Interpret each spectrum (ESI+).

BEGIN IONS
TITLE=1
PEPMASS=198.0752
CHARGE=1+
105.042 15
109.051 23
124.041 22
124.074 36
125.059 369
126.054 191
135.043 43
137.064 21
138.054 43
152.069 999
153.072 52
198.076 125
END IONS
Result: Fragments: 152.069 C8H10NO2+, 126.054 C6H8NO2+, 125.059 C7H9O2+. Likely formula C9H11NO4 ([M+H]+, ion C9H12NO4+). tR 24 s.
Candidates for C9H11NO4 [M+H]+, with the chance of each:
  0.16 2-(4-hydroxy-3,5-dimethyl-6-oxo-1H-pyridin-2-yl)acetic acid, Cc1c(O)nc(CC(=O)O)c(C)c1O
  0.06 2-(3,5-dihydroxyanilino)propanoic acid, CC(Nc1cc(O)cc(O)c1)C(=O)O
  0.03 2-(2,6-dihydroxyanilino)propanoic acid, CC(Nc1c(O)cccc1O)C(=O)O
  0.75 other

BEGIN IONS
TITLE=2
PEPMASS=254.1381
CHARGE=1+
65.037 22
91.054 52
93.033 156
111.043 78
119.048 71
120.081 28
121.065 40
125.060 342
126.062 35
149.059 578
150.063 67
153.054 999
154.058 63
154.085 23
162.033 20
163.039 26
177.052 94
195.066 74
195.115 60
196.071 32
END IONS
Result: Fragment formulas: 153.054 C8H9O3+, 149.059 C9H9O2+, 125.060 C7H9O2+. Ion formula C13H20NO4+; adduct and structure open. tR 27 s.

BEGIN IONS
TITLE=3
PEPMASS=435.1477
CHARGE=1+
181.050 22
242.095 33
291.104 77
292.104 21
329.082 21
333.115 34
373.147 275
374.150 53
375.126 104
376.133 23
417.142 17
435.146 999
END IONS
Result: Fragments: 373.147 C15H26NaO9+, 181.050 C9H9O4+. Likely formula C16H28O12 ([M+Na]+, ion C16H28NaO12+). tR 39 s.

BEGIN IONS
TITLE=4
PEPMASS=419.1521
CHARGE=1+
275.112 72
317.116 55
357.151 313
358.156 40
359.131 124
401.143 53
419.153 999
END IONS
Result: Likely formula C16H28O11 ([M+Na]+, ion C16H28NaO11+). tR 115 s.
Candidates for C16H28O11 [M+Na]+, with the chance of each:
  0.10 CC(O)C(C)OC1OC(COC(=O)CC(C)(O)CC(=O)O)C(O)C(O)C1O (in silico)
  0.90 other

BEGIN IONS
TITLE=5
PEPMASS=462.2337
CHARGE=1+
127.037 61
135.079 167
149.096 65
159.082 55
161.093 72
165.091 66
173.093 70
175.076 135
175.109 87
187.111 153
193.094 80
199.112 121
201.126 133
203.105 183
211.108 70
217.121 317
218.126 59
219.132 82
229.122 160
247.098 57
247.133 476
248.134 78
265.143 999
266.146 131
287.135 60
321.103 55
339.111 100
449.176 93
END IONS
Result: Likely formula C21H32O10 ([M+NH4]+, ion C21H36NO10+). Class: Prenol lipids. tR 116 s.
Candidates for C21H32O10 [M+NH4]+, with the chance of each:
  0.26 dihydrophaseic acid 4-O-glucoside, CC(C=CC1(O)C2(C)COC1(C)CC(OC1OC(CO)C(O)C(O)C1O)C2)=CC(=O)O
  0.05 CC1C2(OC3OC(CO)C(O)C(O)C3O)CC34CC(=O)OC3(CC(O)C4C)C1(C)CO2
  0.69 other

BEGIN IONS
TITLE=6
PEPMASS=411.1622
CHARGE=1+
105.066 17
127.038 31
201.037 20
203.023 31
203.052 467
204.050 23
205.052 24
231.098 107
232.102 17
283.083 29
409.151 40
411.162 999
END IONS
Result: Peaks explained: 231.098 C12H16NaO3+, 203.052 C6H12NaO6+, 127.038 C6H7O3+. Likely formula C18H28O9 ([M+Na]+, ion C18H28NaO9+). tR 180 s.

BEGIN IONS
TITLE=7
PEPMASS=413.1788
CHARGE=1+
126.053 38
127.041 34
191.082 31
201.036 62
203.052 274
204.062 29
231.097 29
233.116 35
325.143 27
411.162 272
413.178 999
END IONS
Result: Peaks explained: 203.052 C6H12NaO6+, 201.036 C6H10NaO6+. Likely formula C18H30O9 ([M+Na]+, ion C18H30NaO9+). tR 202 s.

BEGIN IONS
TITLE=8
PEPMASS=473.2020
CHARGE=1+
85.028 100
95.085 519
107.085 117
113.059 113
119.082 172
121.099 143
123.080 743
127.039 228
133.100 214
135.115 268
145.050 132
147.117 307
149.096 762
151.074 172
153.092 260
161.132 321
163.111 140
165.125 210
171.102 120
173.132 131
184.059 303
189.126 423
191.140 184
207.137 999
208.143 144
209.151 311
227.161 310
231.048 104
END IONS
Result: Fragments: 207.137 C13H19O2+, 149.096 C10H13O+, 123.080 C8H11O+, 95.085 C7H11+. Ion formula C22H33O11+; adduct and structure open. tR 219 s.

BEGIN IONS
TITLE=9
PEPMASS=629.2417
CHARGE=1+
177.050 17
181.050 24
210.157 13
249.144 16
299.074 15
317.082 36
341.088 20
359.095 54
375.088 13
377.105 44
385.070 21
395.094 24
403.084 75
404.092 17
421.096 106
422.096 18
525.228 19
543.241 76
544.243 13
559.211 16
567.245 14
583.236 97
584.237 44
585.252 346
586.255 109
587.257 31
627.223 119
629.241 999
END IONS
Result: Assigned ions: 585.252 C26H42NaO13+, 583.236 C26H40NaO13+, 181.050 C9H9O4+. Likely formula C27H42O15 ([M+Na]+, ion C27H42NaO15+). tR 219 s.
Candidates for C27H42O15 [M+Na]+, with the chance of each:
  0.40 CC(CCC1C(CO)=CC(=O)CC1(C)C)OC1OC(COC(=O)CC(=O)O)C(O)C(O)C1OC1OCC(O)(CO)C1O
  0.60 other

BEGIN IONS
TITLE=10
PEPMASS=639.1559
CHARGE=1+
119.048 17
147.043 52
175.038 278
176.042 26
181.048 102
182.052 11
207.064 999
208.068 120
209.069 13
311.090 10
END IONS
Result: Main product ions: 207.064 C11H11O4+, 181.048 C9H9O4+, 175.038 C10H7O3+, 147.043 C9H7O2+. Ion formula C28H31O17+; adduct and structure open. Class: Organooxygen compounds. tR 236 s.

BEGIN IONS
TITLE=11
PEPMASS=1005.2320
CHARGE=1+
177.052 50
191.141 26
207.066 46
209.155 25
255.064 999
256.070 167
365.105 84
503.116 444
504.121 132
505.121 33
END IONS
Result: Fragment formulas: 503.116 C24H23O12+, 365.105 C14H21O11+, 255.064 C15H11O4+. Ion formula C48H45O24+; adduct and structure open. tR 237 s.
Candidates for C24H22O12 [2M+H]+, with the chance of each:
  0.30 Malonyldaidzin, O=C(O)CC(=O)OCC1OC(Oc2ccc3c(=O)c(-c4ccc(O)cc4)coc3c2)C(O)C(O)C1O
  0.04 O=C(O)CC(=O)OCC1OC(Oc2cc(O)c3c(=O)cc(-c4ccccc4)oc3c2)C(O)C(O)C1O
  0.66 other

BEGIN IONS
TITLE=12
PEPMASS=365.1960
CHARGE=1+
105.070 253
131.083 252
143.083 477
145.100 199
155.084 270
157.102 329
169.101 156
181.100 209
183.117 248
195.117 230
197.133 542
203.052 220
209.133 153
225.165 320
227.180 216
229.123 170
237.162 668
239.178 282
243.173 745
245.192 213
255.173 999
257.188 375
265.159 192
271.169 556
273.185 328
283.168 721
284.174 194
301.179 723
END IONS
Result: Likely formula C20H28O6 ([M+H]+, ion C20H29O6+). tR 240 s.
Candidates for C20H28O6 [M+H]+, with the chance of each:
  0.14 gibberellin A44 diacid, C=C1CC23CC1(O)CCC2C1(CO)CCCC(C)(C(=O)O)C1C3C(=O)O
  0.86 other

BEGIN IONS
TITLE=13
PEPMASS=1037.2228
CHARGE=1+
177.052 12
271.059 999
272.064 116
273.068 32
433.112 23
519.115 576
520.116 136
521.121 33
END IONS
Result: Ion formula C48H45O26+; adduct and structure open. tR 254 s.

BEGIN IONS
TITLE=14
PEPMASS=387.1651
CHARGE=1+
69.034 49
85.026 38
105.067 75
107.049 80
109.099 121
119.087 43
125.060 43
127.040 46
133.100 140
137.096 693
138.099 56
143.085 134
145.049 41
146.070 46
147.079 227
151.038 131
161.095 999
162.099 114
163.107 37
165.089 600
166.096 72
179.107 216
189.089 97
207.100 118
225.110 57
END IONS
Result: Fragment formulas: 161.095 C11H13O+, 137.096 C9H13O+. Ion formula C18H27O9+; adduct and structure open. tR 255 s.

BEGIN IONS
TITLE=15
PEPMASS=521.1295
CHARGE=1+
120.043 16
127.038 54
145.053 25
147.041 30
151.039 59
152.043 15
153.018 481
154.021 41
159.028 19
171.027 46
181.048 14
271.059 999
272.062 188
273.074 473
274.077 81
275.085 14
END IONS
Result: Fragment formulas: 271.059 C15H11O5+, 153.018 C7H5O4+. Ion formula C24H25O13+; adduct and structure open. tR 259 s.

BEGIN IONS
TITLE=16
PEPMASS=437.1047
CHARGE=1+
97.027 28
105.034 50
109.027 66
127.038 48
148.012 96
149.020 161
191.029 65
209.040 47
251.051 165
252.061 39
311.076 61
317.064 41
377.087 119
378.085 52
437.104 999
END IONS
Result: Main product ions: 377.087 C18H17O9+, 311.076 C14H15O8+, 251.051 C10H12NaO6+, 149.020 C6H6NaO3+. Likely formula C18H22O11 ([M+Na]+, ion C18H22NaO11+). tR 263 s.

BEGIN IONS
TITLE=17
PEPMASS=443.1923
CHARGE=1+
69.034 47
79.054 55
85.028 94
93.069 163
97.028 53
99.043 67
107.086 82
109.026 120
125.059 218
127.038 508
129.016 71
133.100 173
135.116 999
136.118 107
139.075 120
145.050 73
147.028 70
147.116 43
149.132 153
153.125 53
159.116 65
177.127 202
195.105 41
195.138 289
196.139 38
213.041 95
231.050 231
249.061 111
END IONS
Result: Assigned ions: 135.116 C10H15+, 127.038 C6H7O3+. Ion formula C21H31O10+; adduct and structure open. tR 265 s.

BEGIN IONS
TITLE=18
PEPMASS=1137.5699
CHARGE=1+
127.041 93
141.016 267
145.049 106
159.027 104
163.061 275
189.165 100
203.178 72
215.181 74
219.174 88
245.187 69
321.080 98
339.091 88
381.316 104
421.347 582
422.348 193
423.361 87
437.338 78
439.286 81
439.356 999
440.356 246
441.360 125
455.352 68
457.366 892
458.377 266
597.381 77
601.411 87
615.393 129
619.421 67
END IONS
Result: Fragments: 457.366 C30H49O3+, 439.356 C30H47O2+, 145.049 C6H9O4+. Likely formula C54H88O25 ([M+H]+, ion C54H89O25+). Class: Prenol lipids. tR 269 s.

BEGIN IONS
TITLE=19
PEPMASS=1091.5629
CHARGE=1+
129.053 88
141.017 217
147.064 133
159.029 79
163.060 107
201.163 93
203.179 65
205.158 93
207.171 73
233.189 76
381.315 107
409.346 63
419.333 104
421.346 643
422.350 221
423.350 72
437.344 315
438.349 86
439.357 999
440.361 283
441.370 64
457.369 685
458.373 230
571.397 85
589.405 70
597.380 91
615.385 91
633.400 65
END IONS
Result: Peaks explained: 439.357 C30H47O2+, 437.344 C23H49O7+, 421.346 C30H45O+, 163.060 C6H11O5+, 147.064 C6H11O4+, 141.017 C6H5O4+. Likely formula C53H86O23 ([M+H]+, ion C53H87O23+). tR 274 s.
Candidates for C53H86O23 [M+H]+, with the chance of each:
  0.16 Kudzusaponin SA3, CC1OC(OC2C(OC3C(OC4CCC5(C)C(CCC6(C)C5CC=C5C7CC(C)(C)C(O)C(OC8OCC(O)C(O)C8O)C7(C)CCC56C)C4(C)CO)OC(C(=O)O)C(O)C3O)OC(CO)C(O)C2O)C(O)C(O)C1O
  0.84 other

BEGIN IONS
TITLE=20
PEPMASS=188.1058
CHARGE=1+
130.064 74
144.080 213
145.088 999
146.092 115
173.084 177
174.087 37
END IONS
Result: Fragments: 144.080 C10H10N+, 130.064 C9H8N+. Likely formula C12H13NO ([M+H]+, ion C12H14NO+). tR 276 s.

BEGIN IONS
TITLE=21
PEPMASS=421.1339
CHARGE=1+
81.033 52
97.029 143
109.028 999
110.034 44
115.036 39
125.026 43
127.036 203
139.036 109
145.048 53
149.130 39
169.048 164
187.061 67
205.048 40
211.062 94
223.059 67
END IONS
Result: Main product ions: 223.059 C11H11O5+, 169.048 C8H9O4+, 145.048 C6H9O4+, 109.028 C6H5O2+, 97.029 C5H5O2+, 81.033 C5H5O+. Ion formula C17H25O12+; adduct and structure open. tR 306 s.
Candidates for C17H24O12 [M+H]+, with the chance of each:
  0.06 CC(=O)OCC1OC(OCCC(=O)O)C(OC(C)=O)C(OC(C)=O)C1OC(C)=O
  0.05 COC(=O)COC1OC(COC(C)=O)C(OC(C)=O)C(OC(C)=O)C1OC(C)=O
  0.89 other

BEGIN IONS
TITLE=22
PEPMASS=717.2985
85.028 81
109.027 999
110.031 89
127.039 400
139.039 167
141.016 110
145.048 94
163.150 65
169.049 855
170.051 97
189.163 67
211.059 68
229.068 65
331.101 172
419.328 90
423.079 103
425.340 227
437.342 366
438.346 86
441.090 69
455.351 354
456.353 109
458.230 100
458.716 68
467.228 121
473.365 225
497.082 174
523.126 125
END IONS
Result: Unknown. tR 307 s.

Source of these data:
Source given for the study: food metagenome
Instrument: maXis
Study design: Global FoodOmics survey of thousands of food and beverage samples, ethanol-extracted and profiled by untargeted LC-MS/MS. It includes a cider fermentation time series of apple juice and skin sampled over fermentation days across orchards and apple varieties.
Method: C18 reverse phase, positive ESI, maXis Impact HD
Extract: ethanol-water
Material: food
Title: GFOP - Food - Plate1-26;28
